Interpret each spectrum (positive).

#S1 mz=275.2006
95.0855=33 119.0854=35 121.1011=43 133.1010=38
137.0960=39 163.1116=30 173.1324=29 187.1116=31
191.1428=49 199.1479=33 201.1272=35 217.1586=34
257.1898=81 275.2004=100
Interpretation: Ion formula C18H27O2+; adduct and structure open. RT = 9.7 min.
Peak assignments: 95.0855 C7H11+; 119.0854 C9H11+; 133.1010 C10H13+; 137.0960 C9H13O+; 163.1116 C11H15O+; 173.1324 C13H17+; 187.1116 C13H15O+ (C5H12O lost); 191.1428 C13H19O+ (C5H8O lost); 199.1479 C15H19+ (C3H8O2 lost); 201.1272 C14H17O+ (C4H10O lost); 217.1586 C15H21O+ (C3H6O lost); 257.1898 C18H25O+ (H2O lost); 275.2004 precursor

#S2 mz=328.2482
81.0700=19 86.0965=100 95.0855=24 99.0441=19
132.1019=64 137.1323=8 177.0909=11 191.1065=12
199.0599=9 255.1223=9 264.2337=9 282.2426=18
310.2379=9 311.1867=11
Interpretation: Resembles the [M+H]+ spectrum of 3-hydroxydecanoyl leucine (CCCCCCCC(O)CC(=O)NC(CC(C)C)C(=O)O, m/z 302.2326); the precursor differs by +C2H2. (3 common, 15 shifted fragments) Likely C18H33NO4, observed as [M+H]+. The link is tentative. RT = 9.7 min.
Peak assignments: 81.0700 C6H9+; 86.0965 C5H12N+; 95.0855 C7H11+; 99.0441 C5H7O2+; 132.1019 C6H14NO2+; 137.1323 C10H17+; 282.2426 C17H32NO2+ (CH2O2 lost); 310.2379 C18H32NO3+ (H2O lost)

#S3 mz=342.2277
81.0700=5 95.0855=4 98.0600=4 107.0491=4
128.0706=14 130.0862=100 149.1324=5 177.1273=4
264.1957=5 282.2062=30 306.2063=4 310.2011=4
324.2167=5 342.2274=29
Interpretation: Ion formula C18H32NO5+; adduct and structure open. Likely class: Carboxylic acids and derivatives. RT = 9.7 min.
Peak assignments: 81.0700 C6H9+; 98.0600 C5H8NO+; 107.0491 C7H7O+; 128.0706 C6H10NO2+; 130.0862 C6H12NO2+; 149.1324 C11H17+; 177.1273 C12H17O+; 264.1957 C16H26NO2+ (C2H6O3 lost); 282.2062 C16H28NO3+ (C2H4O2 lost); 306.2063 C18H28NO3+ (2 H2O lost); 310.2011 C17H28NO4+ (CH4O lost); 324.2167 C18H30NO4+ (H2O lost); 342.2274 precursor

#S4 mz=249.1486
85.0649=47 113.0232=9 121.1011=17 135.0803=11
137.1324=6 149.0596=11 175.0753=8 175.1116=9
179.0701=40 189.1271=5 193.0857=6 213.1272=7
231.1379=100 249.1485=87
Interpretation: Likely formula C15H20O3 ([M+H]+, ion C15H21O3+). RT = 9.8 min.
Peak assignments: 85.0649 C5H9O+; 113.0232 C5H5O3+; 135.0803 C9H11O+; 137.1324 C10H17+; 149.0596 C9H9O2+; 175.0753 C11H11O2+ (C4H10O lost); 175.1116 C12H15O+ (C3H6O2 lost); 179.0701 C10H11O3+ (C5H10 lost); 189.1271 C13H17O+ (C2H4O2 lost); 193.0857 C11H13O3+ (C4H8 lost); 213.1272 C15H17O+ (2 H2O lost); 231.1379 C15H19O2+ (H2O lost); 249.1485 precursor

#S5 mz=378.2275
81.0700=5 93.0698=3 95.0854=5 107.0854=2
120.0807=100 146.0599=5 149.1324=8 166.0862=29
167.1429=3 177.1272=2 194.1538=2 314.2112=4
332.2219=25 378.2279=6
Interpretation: Likely formula C21H31NO5 ([M+H]+, ion C21H32NO5+). Likely class: Carboxylic acids and derivatives. RT = 9.8 min.
Peak assignments: 81.0700 C6H9+; 95.0854 C7H11+; 120.0807 C8H10N+; 146.0599 C9H8NO+; 149.1324 C11H17+; 166.0862 C9H12NO2+; 332.2219 C20H30NO3+ (CH2O2 lost); 378.2279 precursor

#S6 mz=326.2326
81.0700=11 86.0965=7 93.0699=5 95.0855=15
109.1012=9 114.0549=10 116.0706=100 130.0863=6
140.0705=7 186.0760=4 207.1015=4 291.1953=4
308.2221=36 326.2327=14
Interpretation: Likely formula C18H31NO4 ([M+H]+, ion C18H32NO4+). Likely class: Carboxylic acids and derivatives. RT = 9.7 min.
Peak assignments: 81.0700 C6H9+; 86.0965 C5H12N+; 93.0699 C7H9+; 95.0855 C7H11+; 109.1012 C8H13+; 114.0549 C5H8NO2+; 116.0706 C5H10NO2+; 130.0863 C6H12NO2+; 140.0705 C7H10NO2+; 186.0760 C8H12NO4+; 291.1953 C18H27O3+ (H2O + NH3 lost); 308.2221 C18H30NO3+ (H2O lost); 326.2327 precursor

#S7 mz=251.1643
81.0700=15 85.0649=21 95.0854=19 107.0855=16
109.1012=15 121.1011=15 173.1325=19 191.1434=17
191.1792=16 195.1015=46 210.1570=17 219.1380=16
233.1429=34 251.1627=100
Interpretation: Likely formula C15H22O3 ([M+H]+, ion C15H23O3+). RT = 9.8 min.
Peak assignments: 81.0700 C6H9+; 85.0649 C5H9O+; 95.0854 C7H11+; 107.0855 C8H11+; 109.1012 C8H13+; 173.1325 C13H17+ (C2H6O3 lost); 191.1434 C13H19O+ (C2H4O2 lost); 195.1015 C11H15O3+ (C4H8 lost); 219.1380 C14H19O2+ (CH4O lost); 251.1627 precursor

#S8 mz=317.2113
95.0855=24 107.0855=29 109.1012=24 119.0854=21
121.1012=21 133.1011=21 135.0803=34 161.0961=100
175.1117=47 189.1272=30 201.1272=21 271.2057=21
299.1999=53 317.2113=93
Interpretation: Ion formula C20H29O3+; adduct and structure open. RT = 9.8 min.
Peak assignments: 95.0855 C7H11+; 107.0855 C8H11+; 109.1012 C8H13+; 119.0854 C9H11+; 133.1011 C10H13+; 135.0803 C9H11O+; 161.0961 C11H13O+; 175.1117 C12H15O+; 189.1272 C13H17O+; 201.1272 C14H17O+; 271.2057 C19H27O+ (CH2O2 lost); 299.1999 C20H27O2+ (H2O lost); 317.2113 precursor

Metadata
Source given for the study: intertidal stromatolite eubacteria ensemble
Mass spectrometer: Q Exactive
Run details: extract: methanol (100%); material: pool water (dissolved organic matter); site: S2; setting: stromatolite barrage pool; method: C18 reverse phase, positive ESI, Q Exactive
Data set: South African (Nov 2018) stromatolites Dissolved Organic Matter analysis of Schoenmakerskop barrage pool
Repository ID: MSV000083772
